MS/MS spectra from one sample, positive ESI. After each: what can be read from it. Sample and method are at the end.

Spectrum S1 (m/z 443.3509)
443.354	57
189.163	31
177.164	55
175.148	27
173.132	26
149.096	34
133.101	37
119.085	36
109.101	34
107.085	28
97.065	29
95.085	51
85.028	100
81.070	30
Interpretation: The ion is C29H47O3+. Estimated probability 1.00. Elutes at 6.1 min.
Peak assignments: 81.070 C6H9+; 85.028 C4H5O2+; 95.085 C7H11+; 97.065 C6H9O+; 107.085 C8H11+; 109.101 C8H13+; 119.085 C9H11+; 133.101 C10H13+; 149.096 C10H13O+; 173.132 C13H17+; 175.148 C13H19+; 177.164 C13H21+; 189.163 C14H21+; 443.354 precursor

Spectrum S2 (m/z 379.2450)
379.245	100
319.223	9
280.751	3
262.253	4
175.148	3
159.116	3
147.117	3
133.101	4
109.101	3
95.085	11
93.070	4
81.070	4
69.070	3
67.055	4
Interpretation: C20H36NaO5+; most likely C20H36O5 as [M+Na]+. No structure assigned. Estimated probability 0.92. Elutes at 6.1 min.
Peak assignments: 67.055 C5H7+; 69.070 C5H9+; 81.070 C6H9+; 93.070 C7H9+; 95.085 C7H11+; 109.101 C8H13+; 133.101 C10H13+; 147.117 C11H15+; 159.116 C12H15+; 175.148 C13H19+; 319.223 C18H32NaO3+; 379.245 precursor
Candidates for C20H36O5 [M+Na]+, with the chance of each: 13-acetyloxy-12-hydroxyoctadec-9-enoic acid, CCCCCC(OC(C)=O)C(O)CC=CCCCCCCCC(=O)O 11%; PGF1alpha (LMFA03010137), CCCCCC(O)C=CC1C(O)CC(O)C1CCCCCCC(=O)O 6%; other 83%

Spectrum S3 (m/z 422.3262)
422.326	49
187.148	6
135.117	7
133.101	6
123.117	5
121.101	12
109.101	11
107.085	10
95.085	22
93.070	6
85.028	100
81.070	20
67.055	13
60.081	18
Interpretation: The ion is C25H44NO4+. Likely class: Fatty Acyls. Estimated probability 1.00. Elutes at 6.1 min.
Peak assignments: 60.081 C3H10N+; 67.055 C5H7+; 81.070 C6H9+; 85.028 C4H5O2+; 93.070 C7H9+; 95.085 C7H11+; 107.085 C8H11+; 109.101 C8H13+; 121.101 C9H13+; 123.117 C9H15+; 133.101 C10H13+; 135.117 C10H15+; 187.148 C14H19+; 422.326 precursor

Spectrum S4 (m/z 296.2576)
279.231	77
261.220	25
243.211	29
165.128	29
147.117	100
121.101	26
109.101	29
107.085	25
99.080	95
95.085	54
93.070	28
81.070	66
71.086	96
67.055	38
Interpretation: The ion is C18H34NO2+. Estimated probability 0.99. Elutes at 6.2 min.
Peak assignments: 67.055 C5H7+; 71.086 C5H11+; 81.070 C6H9+; 93.070 C7H9+; 95.085 C7H11+; 99.080 C6H11O+; 107.085 C8H11+; 109.101 C8H13+; 121.101 C9H13+; 147.117 C11H15+; 165.128 C11H17O+; 243.211 C18H27+; 279.231 C18H31O2+

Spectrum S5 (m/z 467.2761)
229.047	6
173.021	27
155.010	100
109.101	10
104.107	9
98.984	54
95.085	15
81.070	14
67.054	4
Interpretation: The ion is C22H44O8P+. Estimated probability 0.99. Elutes at 6.2 min.
Peak assignments: 67.054 C5H7+; 81.070 C6H9+; 95.085 C7H11+; 98.984 H4O4P+; 109.101 C8H13+; 155.010 C3H8O5P+; 173.021 C3H10O6P+; 229.047 C6H14O7P+

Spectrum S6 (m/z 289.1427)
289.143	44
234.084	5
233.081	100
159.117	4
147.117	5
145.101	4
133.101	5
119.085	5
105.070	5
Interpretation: C17H21O4+; most likely C17H20O4 as [M+H]+. No structure assigned. Estimated probability 0.96. Elutes at 6.2 min.
Peak assignments: 105.070 C8H9+; 119.085 C9H11+; 133.101 C10H13+; 145.101 C11H13+; 147.117 C11H15+; 159.117 C12H15+; 233.081 C13H13O4+; 289.143 precursor

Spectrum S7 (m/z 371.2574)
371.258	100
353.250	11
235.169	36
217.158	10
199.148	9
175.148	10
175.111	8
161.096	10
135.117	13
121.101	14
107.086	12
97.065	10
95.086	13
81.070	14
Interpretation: C24H34O3, [M+H]+: CC(CCC(=O)O)C1CCC2C3=CC=C4CC(=O)CCC4(C)C3CCC21C or an isomer (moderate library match). Elutes at 6.2 min.
Peak assignments: 95.086 C7H11+; 97.065 C6H9O+; 107.086 C8H11+; 121.101 C9H13+; 135.117 C10H15+; 161.096 C11H13O+; 175.111 C12H15O+; 175.148 C13H19+; 199.148 C15H19+; 217.158 C15H21O+; 235.169 C15H23O2+; 371.258 precursor

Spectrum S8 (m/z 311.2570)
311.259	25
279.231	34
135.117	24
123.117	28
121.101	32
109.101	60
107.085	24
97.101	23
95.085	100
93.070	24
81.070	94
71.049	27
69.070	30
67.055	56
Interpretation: The ion is C19H35O3+. Likely class: Fatty Acyls. Estimated probability 1.00. Elutes at 6.2 min.
Peak assignments: 67.055 C5H7+; 69.070 C5H9+; 71.049 C4H7O+; 81.070 C6H9+; 93.070 C7H9+; 95.085 C7H11+; 97.101 C7H13+; 107.085 C8H11+; 109.101 C8H13+; 121.101 C9H13+; 123.117 C9H15+; 135.117 C10H15+; 279.231 C18H31O2+; 311.259 precursor

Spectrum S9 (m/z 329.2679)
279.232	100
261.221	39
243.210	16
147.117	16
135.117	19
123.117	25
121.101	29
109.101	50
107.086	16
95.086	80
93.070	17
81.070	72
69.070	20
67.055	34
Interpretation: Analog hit: 8-hydroxy-8-(3-octyloxiran-2-yl)octanoic acid | CCCCCCCCC1OC1C(O)CCCCCCC(=O)O | [M+H]+ | delta +14.0157 | +CH2. (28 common, 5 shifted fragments) Ion C19H37O4+, neutral C19H36O4. Reads as one more CH2 (methylated form or homolog). The formula is firmer than the structure. Elutes at 6.2 min.
Peak assignments: 81.070 C6H9+; 93.070 C7H9+; 95.086 C7H11+; 107.086 C8H11+; 109.101 C8H13+; 121.101 C9H13+; 123.117 C9H15+; 135.117 C10H15+; 147.117 C11H15+; 243.210 C18H27+; 261.221 C18H29O+; 279.232 C18H31O2+

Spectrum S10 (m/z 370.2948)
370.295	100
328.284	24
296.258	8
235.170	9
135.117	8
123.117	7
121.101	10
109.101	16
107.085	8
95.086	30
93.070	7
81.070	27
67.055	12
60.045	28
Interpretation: Best ion formula, uncertain: C21H40NO4+. Estimated probability 0.57. Elutes at 6.2 min.
Peak assignments: 60.045 C2H6NO+; 67.055 C5H7+; 81.070 C6H9+; 93.070 C7H9+; 95.086 C7H11+; 107.085 C8H11+; 109.101 C8H13+; 121.101 C9H13+; 123.117 C9H15+; 135.117 C10H15+; 296.258 C18H34NO2+; 328.284 C19H38NO3+; 370.295 precursor

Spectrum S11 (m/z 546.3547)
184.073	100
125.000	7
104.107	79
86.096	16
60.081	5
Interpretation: Fragments are those of a lysophosphatidylcholine. Mass fits LPC 20:3, C28H52NO7P, as [M+H]+. Elutes at 6.3 min.
Peak assignments: 60.081 C3H10N+; 86.096 C5H12N+; 104.107 C5H14NO+; 125.000 C2H6O4P+; 184.073 C5H15NO4P+

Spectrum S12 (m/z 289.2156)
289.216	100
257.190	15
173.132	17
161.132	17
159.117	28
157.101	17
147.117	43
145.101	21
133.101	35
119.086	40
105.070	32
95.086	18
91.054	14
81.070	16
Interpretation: The ion is C19H29O2+. Estimated probability 1.00. Elutes at 6.3 min.
Peak assignments: 81.070 C6H9+; 91.054 C7H7+; 95.086 C7H11+; 105.070 C8H9+; 119.086 C9H11+; 133.101 C10H13+; 145.101 C11H13+; 147.117 C11H15+; 157.101 C12H13+; 159.117 C12H15+; 161.132 C12H17+; 173.132 C13H17+; 257.190 C18H25O+; 289.216 precursor

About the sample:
Species: Homo sapiens
MS platform: Q Exactive
Preparation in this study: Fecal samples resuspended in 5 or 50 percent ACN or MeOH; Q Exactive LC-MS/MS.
Extract: 50% methanol
Material: feces
Data set: Fecal characterization test dataset
